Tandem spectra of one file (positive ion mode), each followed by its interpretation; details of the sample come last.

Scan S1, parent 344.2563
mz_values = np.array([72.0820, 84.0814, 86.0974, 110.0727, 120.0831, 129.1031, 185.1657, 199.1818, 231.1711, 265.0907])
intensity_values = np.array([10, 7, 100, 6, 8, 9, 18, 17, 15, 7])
ann = ["C4H10N+", "C5H10N+", "C5H12N+", "", "", "C6H13N2O+", "C10H21N2O+", "C11H23N2O+", "C11H23N2O3+", ""]
Annotation: Level 3: related to the [M+H]+ ion of H-Leu-Ile-OH, CCC(C)C(NC(=O)C(N)CC(C)C)C(=O)O, with +C5H9NO (+99.0684 Da). So [M+H]+ of C17H33N3O4. Treat the relationship as a lead only. RT = 3.0 min

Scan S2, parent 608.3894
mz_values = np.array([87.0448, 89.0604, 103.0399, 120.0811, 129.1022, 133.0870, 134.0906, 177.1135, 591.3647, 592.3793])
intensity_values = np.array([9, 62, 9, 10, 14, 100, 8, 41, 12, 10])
ann = ["C4H7O2+", "C4H9O2+", "C4H7O3+", "", "", "C6H13O3+", "", "C8H17O4+", "C26H55O14+ (loss of NH3)", ""]
Annotation: The ion is C26H58NO14+. (p = 0.97). RT = 3.4 min

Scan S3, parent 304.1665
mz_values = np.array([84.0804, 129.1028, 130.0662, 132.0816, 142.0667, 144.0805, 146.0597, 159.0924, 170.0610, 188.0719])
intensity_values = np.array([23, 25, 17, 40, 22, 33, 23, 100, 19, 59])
ann = ["C5H10N+", "C6H13N2O+", "C9H8N+", "C9H10N+", "C10H8N+", "C10H10N+", "C9H8NO+", "C10H11N2+", "C11H8NO+", "C11H10NO2+"]
Annotation: Likely formula C16H21N3O3 ([M+H]+, ion C16H22N3O3+). (p = 0.92). RT = 2.5 min.
Ranked candidates for C16H21N3O3 [M+H]+: Val-trp, CC(C)C(N)C(=O)NC(Cc1c[nH]c2ccccc12)C(=O)O (0.30); 2-(2-aminopentanoylamino)-3-(1H-indol-3-yl)propanoic acid, CCCC(N)C(=O)NC(Cc1c[nH]c2ccccc12)C(=O)O (0.07); tryptophylvaline, CC(C)C(NC(=O)C(N)Cc1c[nH]c2ccccc12)C(=O)O (0.04); none of these (0.59)

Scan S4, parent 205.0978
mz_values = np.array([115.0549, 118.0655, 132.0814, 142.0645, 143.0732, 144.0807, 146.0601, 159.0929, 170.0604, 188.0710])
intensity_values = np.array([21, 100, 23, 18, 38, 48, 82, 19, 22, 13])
ann = ["C9H7+ (loss of C2H6N2O2)", "C8H8N+ (*c1c[nH]c2ccccc12)", "C9H10N+ (*Cc1c[nH]c2ccccc12)", "C10H8N+ (loss of CH5NO2)", "", "C10H10N+ (loss of CH3NO2)", "C9H8NO+ (loss of C2H5NO)", "C10H11N2+ tryptophan immonium", "C11H8NO+ (loss of H2O + NH3)", "C11H10NO2+ (loss of NH3)"]
Annotation: Neutral formula C11H12N2O2 ([M+H]+); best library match Tryptophan, SMILES NC(Cc1c[nH]c2ccccc12)C(=O)O. RT = 0.9 min

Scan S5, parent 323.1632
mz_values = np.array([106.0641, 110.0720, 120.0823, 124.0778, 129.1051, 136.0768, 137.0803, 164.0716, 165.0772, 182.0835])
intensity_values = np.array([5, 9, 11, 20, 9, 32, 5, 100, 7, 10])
ann = ["", "", "C8H10N+", "", "", "C8H10NO+", "", "C9H10NO2+", "", "C9H12NO3+"]
Annotation: The ion is C16H23N2O5+. (p = 0.98). RT = 3.2 min

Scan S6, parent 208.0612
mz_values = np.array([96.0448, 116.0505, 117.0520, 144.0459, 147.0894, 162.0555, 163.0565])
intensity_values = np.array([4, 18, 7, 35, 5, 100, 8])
ann = ["", "C8H6N+ (loss of C2H4O4)", "", "C9H6NO+ (loss of CH2O2 + H2O)", "", "C9H8NO2+ (loss of CH2O2)", ""]
Annotation: Likely formula C10H9NO4 ([M+H]+, ion C10H10NO4+). Likely class: Indoles and derivatives. (p = 0.98). RT = 1.4 min.
Ranked candidates for C10H9NO4 [M+H]+: 2-(7-hydroxy-2-oxo-1,3-dihydroindol-3-yl)acetic acid, O=C(O)CC1C(=O)Nc2c(O)cccc21 (0.14); 2-(6-hydroxy-2-oxo-1,3-dihydroindol-3-yl)acetic acid, O=C(O)CC1C(=O)Nc2cc(O)ccc21 (0.05); 2-(5-hydroxy-2-oxo-1,3-dihydroindol-3-yl)acetic acid, O=C(O)CC1C(=O)Nc2ccc(O)cc21 (in silico) (0.03); none of these (0.78)

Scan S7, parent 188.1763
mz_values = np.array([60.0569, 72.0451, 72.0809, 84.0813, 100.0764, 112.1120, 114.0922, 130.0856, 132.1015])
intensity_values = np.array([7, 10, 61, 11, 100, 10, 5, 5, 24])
ann = ["", "C3H6NO+", "C4H10N+", "C5H10N+", "C5H10NO+ (loss of C4H12N2)", "C7H14N+ (loss of C2H8N2O)", "C6H12NO+ (loss of C3H10N2)", "", ""]
Annotation: Level 3: C9H21N3O | [M+H]+ | N1-Acetylspermidine or isomer | C(CN)CCNCCCNC(C)=O. RT = 0.2 min

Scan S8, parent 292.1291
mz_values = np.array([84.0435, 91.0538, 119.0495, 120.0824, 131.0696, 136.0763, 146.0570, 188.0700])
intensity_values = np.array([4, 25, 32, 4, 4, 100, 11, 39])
ann = ["C4H6NO+", "C7H7+", "C8H7O+", "", "", "C8H10NO+", "C4H8N3O3+", "C11H10NO2+"]
Annotation: The ion is C14H18N3O4+. (p = 0.99). RT = 1.3 min.
Ranked candidates for C14H17N3O4 [M+H]+: NC(CO)C(=O)NC(Cc1c[nH]c2ccccc12)C(=O)O (0.30); Trp-Ser, NC(Cc1c[nH]c2ccccc12)C(=O)NC(CO)C(=O)O (0.03); none of these (0.67)

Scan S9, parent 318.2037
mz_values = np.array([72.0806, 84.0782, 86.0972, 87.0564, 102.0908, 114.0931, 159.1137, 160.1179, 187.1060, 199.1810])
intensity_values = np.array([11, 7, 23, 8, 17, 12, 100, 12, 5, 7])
ann = ["C4H10N+", "", "C5H12N+", "C3H7N2O+", "C5H12NO+", "C6H12NO+", "C7H15N2O2+", "", "", "C11H23N2O+"]
Annotation: Likely formula C14H27N3O5 ([M+H]+, ion C14H28N3O5+). Likely class: Carboxylic acids and derivatives. (p = 0.97). RT = 2.2 min.
Ranked candidates for C14H27N3O5 [M+H]+: Ser-Val-Leu, CC(C)CC(NC(=O)C(NC(=O)C(N)CO)C(C)C)C(=O)O (0.14); Ser-Val-Ile, CCC(C)C(NC(=O)C(NC(=O)C(N)CO)C(C)C)C(=O)O (0.07); none of these (0.79)

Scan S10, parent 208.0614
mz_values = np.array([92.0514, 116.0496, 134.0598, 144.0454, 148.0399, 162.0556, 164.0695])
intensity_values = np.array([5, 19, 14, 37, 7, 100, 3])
ann = ["", "C8H6N+ (loss of C2H4O4)", "C8H8NO+ (loss of C2H2O3)", "C9H6NO+ (loss of CH2O2 + H2O)", "C8H6NO2+ (loss of C2H4O2)", "C9H8NO2+ (loss of CH2O2)", ""]
Annotation: Likely formula C10H9NO4 ([M+H]+, ion C10H10NO4+). (p = 0.99). RT = 1.5 min.
Ranked candidates for C10H9NO4 [M+H]+: 2-(7-hydroxy-2-oxo-1,3-dihydroindol-3-yl)acetic acid, O=C(O)CC1C(=O)Nc2c(O)cccc21 (0.14); 2-(6-hydroxy-2-oxo-1,3-dihydroindol-3-yl)acetic acid, O=C(O)CC1C(=O)Nc2cc(O)ccc21 (0.05); 2-(5-hydroxy-2-oxo-1,3-dihydroindol-3-yl)acetic acid, O=C(O)CC1C(=O)Nc2ccc(O)cc21 (in silico) (0.03); none of these (0.78)

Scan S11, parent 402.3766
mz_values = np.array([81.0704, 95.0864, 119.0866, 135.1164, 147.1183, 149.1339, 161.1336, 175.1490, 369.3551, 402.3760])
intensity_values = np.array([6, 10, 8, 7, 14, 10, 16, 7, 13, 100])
ann = ["C6H9+", "C7H11+", "C9H11+", "C10H15+", "C11H15+", "C11H17+", "C12H17+", "C13H19+", "", "precursor"]
Annotation: The ion is C27H48NO+. (p = 0.99). RT = 10.0 min

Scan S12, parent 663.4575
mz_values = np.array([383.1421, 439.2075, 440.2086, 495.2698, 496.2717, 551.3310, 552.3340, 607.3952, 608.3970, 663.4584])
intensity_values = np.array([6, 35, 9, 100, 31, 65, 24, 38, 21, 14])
ann = ["C22H24O4P+", "C26H32O4P+", "", "C30H40O4P+", "", "C34H48O4P+", "", "C38H56O4P+ (loss of C4H8)", "", "precursor"]
Annotation: Neutral formula C42H63O4P ([M+H]+); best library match Tris(2,4-di-tert-butylphenyl)phosphate, SMILES CC(C)(C)c1ccc(OP(=O)(Oc2ccc(C(C)(C)C)cc2C(C)(C)C)Oc2ccc(C(C)(C)C)cc2C(C)(C)C)c(C(C)(C)C)c1. A positional isomer or stereoisomer could give the same spectrum. RT = 10.9 min

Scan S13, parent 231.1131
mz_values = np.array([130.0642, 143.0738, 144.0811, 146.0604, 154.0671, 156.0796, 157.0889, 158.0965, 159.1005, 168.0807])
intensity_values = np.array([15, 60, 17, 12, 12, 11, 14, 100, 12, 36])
ann = ["", "", "C10H10N+ (loss of C3H5NO2)", "C9H8NO+ (loss of C4H7NO)", "C11H8N+ (loss of C2H7NO2)", "", "", "C11H12N+ (loss of C2H3NO2)", "", "C12H10N+ (loss of CH5NO2)"]
Annotation: C13H14N2O2, seen as [M+H]+. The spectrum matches Tetrahydroharman-3-carboxylic acid, CC1NC(C(=O)O)Cc2c1[nH]c1ccccc21 (MSI level 2). RT = 1.7 min

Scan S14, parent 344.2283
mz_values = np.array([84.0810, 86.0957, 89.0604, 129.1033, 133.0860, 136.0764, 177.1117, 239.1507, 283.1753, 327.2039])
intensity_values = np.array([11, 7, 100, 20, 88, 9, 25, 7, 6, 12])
ann = ["", "", "C4H9O2+ (*CCOCCO)", "", "C6H13O3+ (*CCOCCOCCO)", "", "C8H17O4+ (*CCOCCOCCOCCO)", "C10H23O6+ (*OCCOCCOCCOCCOCCO)", "C12H27O7+ (*OCCOCCOCCOCCOCCOCCO)", "C14H31O8+ (loss of NH3)"]
Annotation: Best structure, with high confidence: heptaethylene glycol, OCCOCCOCCOCCOCCOCCOCCO (C14H30O8, [M+NH4]+). Likely class: Organooxygen compounds. (p = 0.92). RT = 2.5 min.
Ranked candidates for C14H30O8 [M+NH4]+: heptaethylene glycol, OCCOCCOCCOCCOCCOCCOCCO (0.92); none of these (0.08)

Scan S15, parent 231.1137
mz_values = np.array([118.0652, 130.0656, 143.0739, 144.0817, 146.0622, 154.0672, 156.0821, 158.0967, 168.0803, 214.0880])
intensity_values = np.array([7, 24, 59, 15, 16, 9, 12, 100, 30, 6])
ann = ["C8H8N+", "C9H8N+ indolylmethyl (quinolinium)", "", "C10H10N+ (loss of C3H5NO2)", "", "", "C11H10N+ (loss of C2H5NO2)", "C11H12N+ (loss of C2H3NO2)", "C12H10N+ (loss of CH5NO2)", "C13H12NO2+ (loss of NH3)"]
Annotation: Tetrahydroharman-3-carboxylic acid, C13H14N2O2, [M+H]+, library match (level 2). SMILES CC1NC(C(=O)O)Cc2c1[nH]c1ccccc21. RT = 1.7 min

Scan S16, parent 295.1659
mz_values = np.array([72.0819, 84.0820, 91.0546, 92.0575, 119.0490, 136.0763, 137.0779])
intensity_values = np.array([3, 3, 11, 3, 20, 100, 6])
ann = ["", "", "C7H7+", "", "C8H7O+", "C8H10NO+", ""]
Annotation: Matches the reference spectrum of H-Tyr-Leu-OH. Formula C15H22N2O4, ion [M+H]+, structure C(=O)(NC(CC(C)C)C(=O)O)C(N)Cc1ccc(O)cc1. The isomer H-Tyr-Ile-OH (CCC(C)C(NC(=O)C(N)Cc1ccc(O)cc1)C(=O)O) fits about as well. RT = 1.8 min

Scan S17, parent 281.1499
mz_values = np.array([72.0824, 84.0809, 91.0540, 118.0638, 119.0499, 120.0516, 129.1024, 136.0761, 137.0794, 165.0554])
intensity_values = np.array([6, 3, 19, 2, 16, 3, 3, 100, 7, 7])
ann = ["C4H10N+", "", "C7H7+", "", "C8H7O+", "", "", "C8H10NO+", "", "C9H9O3+"]
Annotation: Formula C14H20N2O4, ion [M+H]+. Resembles Tyrosyl-Valine (CC(C)C(NC(=O)C(N)Cc1ccc(O)cc1)C(=O)O) but not peak for peak; possibly an isomer. RT = 0.6 min

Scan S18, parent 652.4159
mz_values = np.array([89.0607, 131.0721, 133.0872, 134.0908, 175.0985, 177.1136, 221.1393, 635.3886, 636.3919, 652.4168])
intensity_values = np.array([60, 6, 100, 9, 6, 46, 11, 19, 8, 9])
ann = ["C4H9O2+", "C6H11O3+", "C6H13O3+", "", "C8H15O4+", "C8H17O4+", "C10H21O5+", "C28H59O15+ (loss of NH3)", "", "precursor"]
Annotation: Formula C28H58O15, ion [M+NH4]+. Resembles HO-PEG14-OH (O(CCOCCOCCOCCO)CCOCCOCCOCCOCCOCCOCCOCCOCCOCCO) but not peak for peak; possibly an isomer. RT = 3.5 min

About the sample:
Species: Homo sapiens
Acquired on: maXis
Preparation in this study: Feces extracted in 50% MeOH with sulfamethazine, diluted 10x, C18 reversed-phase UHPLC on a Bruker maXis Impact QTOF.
Extract: 50% methanol
Material: feces
Treatment: with buffer
Clinical group: HIV infection with opioid and methamphetamine addiction
Method: C18 RP-UHPLC, Bruker maXis Impact
Title: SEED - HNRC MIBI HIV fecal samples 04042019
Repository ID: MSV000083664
